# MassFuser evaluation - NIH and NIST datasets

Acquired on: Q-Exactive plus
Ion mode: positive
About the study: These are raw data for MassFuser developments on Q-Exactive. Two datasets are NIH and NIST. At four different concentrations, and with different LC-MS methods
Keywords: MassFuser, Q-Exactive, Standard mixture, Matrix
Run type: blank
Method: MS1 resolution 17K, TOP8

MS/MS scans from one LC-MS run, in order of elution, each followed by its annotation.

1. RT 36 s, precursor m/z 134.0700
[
84.0319;11
93.0448;100 [C5H5N2+ (loss of C2H3N)]
94.0525;80
134.0713;68 [precursor]
]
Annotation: The ion is C7H8N3+. (p = 1.00)

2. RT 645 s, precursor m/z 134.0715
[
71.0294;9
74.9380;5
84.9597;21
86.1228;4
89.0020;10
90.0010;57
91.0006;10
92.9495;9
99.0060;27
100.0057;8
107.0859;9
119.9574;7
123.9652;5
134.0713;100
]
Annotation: Not annotated.

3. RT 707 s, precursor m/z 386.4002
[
61.9204;3
228.2334;6 [C14H30NO+]
246.2440;17 [C14H32NO2+]
386.3996;100 [precursor]
]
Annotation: The ion is C24H52NO2+. (p = 0.93).
Chance of each structure: didecyl-(2,3-dihydroxypropyl)-methylazanium, CCCCCCCCCC[N+](C)(CCCCCCCCCC)CC(O)CO as [M]+ 28%; didecyl-bis(2-hydroxyethyl)azanium, CCCCCCCCCC[N+](CCO)(CCO)CCCCCCCCCC as [M]+ 3%; N,N-didecoxybutan-1-amine, CCCCCCCCCCON(CCCC)OCCCCCCCCCC as [M+H]+ 3%; not listed 66%

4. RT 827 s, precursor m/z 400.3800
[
57.0706;9 [C4H9+]
71.0862;6 [C5H11+]
85.1013;5 [C6H13+]
111.0439;5 [C6H7O2+]
129.0553;7 [C6H9O3+]
165.1346;5
184.0729;10
208.9814;5
237.0424;6
264.2686;8
291.7831;6
311.2942;100 [C20H39O2+ (loss of C4H11NO)]
312.2977;9
400.3794;28 [precursor]
]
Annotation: The ion is C24H50NO3+. (p = 0.94)

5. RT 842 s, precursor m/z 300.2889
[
57.0705;6 [C4H9+]
62.0605;100 [C2H8NO+]
64.0153;5
89.0598;13
95.0856;8 [C7H11+]
97.1016;7 [C7H13+]
116.8388;6
149.8557;7
151.1110;6 [C10H15O+]
220.9896;6
235.8721;7
283.2611;8 [C18H35O2+ (loss of NH3)]
287.0923;7
300.2891;11 [precursor]
]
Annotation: Level 3: NAE 16:0 | C18H37NO2 | [M+H]+.

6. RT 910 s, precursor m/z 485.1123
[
59.0069;5
73.0289;7 [C3H5O2+]
89.0601;26
90.9768;6
290.2784;7
360.7745;8
376.9066;7
485.1128;100 [precursor]
]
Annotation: The ion is C23H21F3N2NaO3S+. This ion alone may not settle the call. (p = 0.97)

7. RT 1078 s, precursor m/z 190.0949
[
69.0263;7
73.0288;28
84.0445;10 [C4H6NO+]
104.0084;8
107.0604;26 [C6H7N2+ (loss of C4H5NO)]
118.0864;10
120.9485;8
121.9659;13
123.9726;9
125.0710;14 [C6H9N2O+ (loss of C4H3N)]
148.0870;25 [C8H10N3+ (loss of C2H2O)]
167.9771;10
172.0875;7 [C10H10N3+ (loss of H2O)]
190.0962;100 [precursor]
]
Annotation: The ion is C10H12N3O+. (p = 0.99).
Chance of each structure for C10H11N3O [M+H]+: Cc1cc(C)n2c(=O)cc(C)nc2n1 (in silico) 12%; not listed 88%

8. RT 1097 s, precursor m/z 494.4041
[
57.0704;36 [C4H9+]
62.9635;5
71.0858;14 [C5H11+]
73.0287;52 [C3H5O2+]
85.1014;14 [C6H13+]
89.0598;100
90.9771;8
113.9949;6
133.0862;54
177.1121;8
239.1494;33 [C10H23O6+]
339.7840;6
]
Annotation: C26H56NO7+; most likely C26H52O7 as [M+NH4]+. No structure assigned. Likely class: Carboxylic acids and derivatives. (p = 0.91).
Chance of each structure for C26H52O7 [M+NH4]+: CCCCCCCCCCCCCCCOCCOCCOCCOCCOCCOC=O (in silico) 9%; CCCCCCCCCCCCCCCC(=O)OCCOCCOCCOCCOCCO 5%; not listed 86%

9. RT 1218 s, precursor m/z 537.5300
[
281.2948;28 [C18H37N2+]
282.2781;100 [C18H36NO+]
299.3048;23 [C18H39N2O+]
537.5325;5 [precursor]
]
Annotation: C34H69N2O2+; most likely C34H68N2O2 as [M+H]+. No structure assigned. Likely class: Fatty Acyls. (p = 0.99).
Chance of each structure for C34H68N2O2 [M+H]+: N-[2-(hexadecanoylamino)ethyl]hexadecanamide, CCCCCCCCCCCCCCCC(=O)NCCNC(=O)CCCCCCCCCCCCCCC 58%; 2-hexyl-N-[2-(2-hexyldecanoylamino)ethyl]decanamide, CCCCCCCCC(CCCCCC)C(=O)NCCNC(=O)C(CCCCCC)CCCCCCCC 4%; not listed 38%
